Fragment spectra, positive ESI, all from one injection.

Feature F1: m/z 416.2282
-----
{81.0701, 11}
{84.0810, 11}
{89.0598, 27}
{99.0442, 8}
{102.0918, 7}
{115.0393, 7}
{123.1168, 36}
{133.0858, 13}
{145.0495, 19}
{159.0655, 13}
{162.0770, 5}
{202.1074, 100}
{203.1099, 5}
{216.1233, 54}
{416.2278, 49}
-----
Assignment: C20H34NO8+; most likely C20H33NO8 as [M+H]+. No structure assigned. It comes off at 159 s.
Annotated peaks: 416.2278 = precursor; 216.1233 = C10H18NO4+; 202.1074 = C9H16NO4+; 162.0770 = C6H12NO4+; 159.0655 = C7H11O4+; 145.0495 = C6H9O4+; 133.0858 = C6H13O3+; 123.1168 = C9H15+; 115.0393 = C5H7O3+; 102.0918 = C5H12NO+; 99.0442 = C5H7O2+; 89.0598 = C4H9O2+; 84.0810 = C5H10N+; 81.0701 = C6H9+

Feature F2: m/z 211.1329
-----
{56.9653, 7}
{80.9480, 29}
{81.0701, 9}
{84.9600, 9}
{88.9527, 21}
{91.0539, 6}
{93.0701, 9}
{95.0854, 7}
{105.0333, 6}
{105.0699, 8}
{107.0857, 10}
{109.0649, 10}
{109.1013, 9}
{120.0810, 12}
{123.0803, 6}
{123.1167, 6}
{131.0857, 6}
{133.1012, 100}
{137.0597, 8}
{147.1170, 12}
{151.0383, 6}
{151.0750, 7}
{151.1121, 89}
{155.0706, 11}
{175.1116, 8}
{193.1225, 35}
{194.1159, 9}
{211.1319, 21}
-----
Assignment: Formula C12H18O3, ion [M+H]+. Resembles Jasmonic acid (CCC=CCC1C(=O)CCC1CC(=O)O) but not peak for peak; possibly an isomer. It comes off at 162 s.
Annotated peaks: 211.1319 = precursor; 193.1225 = C12H17O2+ (loss of H2O); 175.1116 = C12H15O+ (loss of 2 H2O); 155.0706 = C8H11O3+ (loss of C4H8); 151.1121 = C10H15O+ (loss of C2H4O2); 151.0750 = C9H11O2+ (loss of C3H8O); 147.1170 = C11H15+ (loss of CH2O2 + H2O); 137.0597 = C8H9O2+ (loss of C4H10O); 133.1012 = C10H13+ (loss of C2H6O3); 131.0857 = C10H11+ (loss of C2H8O3); 109.0649 = C7H9O+ (loss of C5H10O2); 107.0857 = C8H11+ (loss of C4H8O3); 105.0699 = C8H9+ (loss of C4H10O3); 93.0701 = C7H9+ (loss of C5H10O3); 91.0539 = C7H7+ (loss of C5H12O3); 81.0701 = C6H9+ (loss of C6H10O3)

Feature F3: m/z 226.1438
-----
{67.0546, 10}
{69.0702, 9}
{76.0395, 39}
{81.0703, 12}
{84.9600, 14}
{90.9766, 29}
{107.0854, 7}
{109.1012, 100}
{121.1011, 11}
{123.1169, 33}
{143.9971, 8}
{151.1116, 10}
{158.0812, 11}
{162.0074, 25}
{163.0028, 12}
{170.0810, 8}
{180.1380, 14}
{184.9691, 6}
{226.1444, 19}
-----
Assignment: C12H20NO3+; most likely C12H19NO3 as [M+H]+. No structure assigned. Class: Carboxylic acids and derivatives. It comes off at 160 s.
Annotated peaks: 226.1444 = precursor; 180.1380 = C11H18NO+ (loss of CH2O2); 170.0810 = C8H12NO3+ (loss of C4H8); 158.0812 = C7H12NO3+ (loss of C5H8); 151.1116 = C10H15O+ (loss of C2H5NO2); 123.1169 = C9H15+ (loss of C3H5NO3); 121.1011 = C9H13+ (loss of C3H7NO3); 109.1012 = C8H13+ (loss of C4H7NO3); 107.0854 = C8H11+ (loss of C4H9NO3); 81.0703 = C6H9+ (loss of C6H11NO3); 76.0395 = C2H6NO2+ (loss of C10H14O); 69.0702 = C5H9+ (loss of C7H11NO3); 67.0546 = C5H7+ (loss of C7H13NO3)

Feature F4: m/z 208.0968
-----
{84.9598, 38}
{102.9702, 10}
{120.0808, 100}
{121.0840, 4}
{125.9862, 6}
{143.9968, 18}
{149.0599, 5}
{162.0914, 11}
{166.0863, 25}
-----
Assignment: C11H13NO3, seen as [M+H]+; assigned to N-acetylphenylalanine, CC(=O)NC(Cc1ccccc1)C(=O)O. Class: Carboxylic acids and derivatives. It comes off at 160 s.
Possible structures for C11H13NO3 [M+H]+ (probability): N-acetylphenylalanine, CC(=O)NC(Cc1ccccc1)C(=O)O 0.93; other 0.07
Annotated peaks: 166.0863 = C9H12NO2+ (loss of C2H2O); 162.0914 = C10H12NO+ (loss of CH2O2); 149.0599 = C9H9O2+ from *C(Cc1ccccc1)C(=O)O; 120.0808 = C8H10N+ phenylalanine immonium

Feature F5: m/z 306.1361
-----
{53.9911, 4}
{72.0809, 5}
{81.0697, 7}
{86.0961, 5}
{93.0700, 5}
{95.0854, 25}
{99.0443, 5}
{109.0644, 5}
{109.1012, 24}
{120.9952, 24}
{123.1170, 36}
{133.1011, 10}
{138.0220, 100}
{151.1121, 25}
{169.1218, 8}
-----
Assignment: The ion is C13H24NO5S+. It comes off at 155 s.
Annotated peaks: 169.1218 = C10H17O2+ (loss of C3H7NO3S); 151.1121 = C10H15O+ (loss of C3H9NO4S); 138.0220 = C3H8NO3S+ (loss of C10H16O2); 133.1011 = C10H13+ (loss of C3H11NO5S); 123.1170 = C9H15+ (loss of C4H9NO5S); 120.9952 = C3H5O3S+ (loss of C10H19NO2); 109.1012 = C8H13+ (loss of C5H11NO5S); 109.0644 = C7H9O+ (loss of C6H15NO4S); 99.0443 = C5H7O2+; 95.0854 = C7H11+; 93.0700 = C7H9+; 86.0961 = C5H12N+; 81.0697 = C6H9+; 72.0809 = C4H10N+

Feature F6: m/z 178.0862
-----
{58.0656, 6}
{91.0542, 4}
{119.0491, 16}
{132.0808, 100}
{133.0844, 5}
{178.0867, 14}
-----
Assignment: C10H12NO2+; most likely C10H11NO2 as [M+H]+. No structure assigned. It comes off at 160 s.
Possible structures for C10H11NO2 [M+H]+ (probability): 1,2,3,4-Tetrahydroisoquinoline-3-carboxylic acid, O=C(O)C1Cc2ccccc2CN1 0.12; O=C(O)C1NCCc2ccccc21 0.03; other 0.85
Annotated peaks: 178.0867 = precursor; 132.0808 = C9H10N+ (loss of CH2O2); 119.0491 = C8H7O+ (loss of C2H5NO); 91.0542 = C7H7+ (loss of C3H5NO2); 58.0656 = C3H8N+ (loss of C7H4O2)

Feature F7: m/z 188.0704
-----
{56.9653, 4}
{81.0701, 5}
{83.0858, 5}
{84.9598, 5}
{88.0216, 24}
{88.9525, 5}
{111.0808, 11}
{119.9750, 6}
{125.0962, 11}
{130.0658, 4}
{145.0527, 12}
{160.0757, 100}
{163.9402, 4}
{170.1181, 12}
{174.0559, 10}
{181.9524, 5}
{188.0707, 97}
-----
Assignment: The ion is C11H10NO2+. It comes off at 159 s.
Annotated peaks: 188.0707 = precursor; 174.0559 = C10H8NO2+ (loss of CH2); 160.0757 = C10H10NO+ (loss of CO); 145.0527 = C9H7NO+•; 130.0658 = C9H8N+ (loss of C2H2O2)

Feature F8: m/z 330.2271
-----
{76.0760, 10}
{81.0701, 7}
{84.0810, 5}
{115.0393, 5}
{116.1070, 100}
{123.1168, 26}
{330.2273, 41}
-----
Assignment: C17H32NO5+; most likely C17H31NO5 as [M+H]+. No structure assigned. It comes off at 155 s.
Possible structures for C17H31NO5 [M+H]+ (probability): COCCN1C(C)(C)CC(OC(=O)CCCC(=O)O)CC1(C)C (in silico) 0.09; COCCN1C(C)(C)CC(OC(=O)CCC(=O)OC)CC1(C)C (in silico) 0.06; other 0.85
Annotated peaks: 330.2273 = precursor; 123.1168 = C9H15+; 116.1070 = C6H14NO+; 115.0393 = C5H7O3+; 84.0810 = C5H10N+; 81.0701 = C6H9+; 76.0760 = C3H10NO+
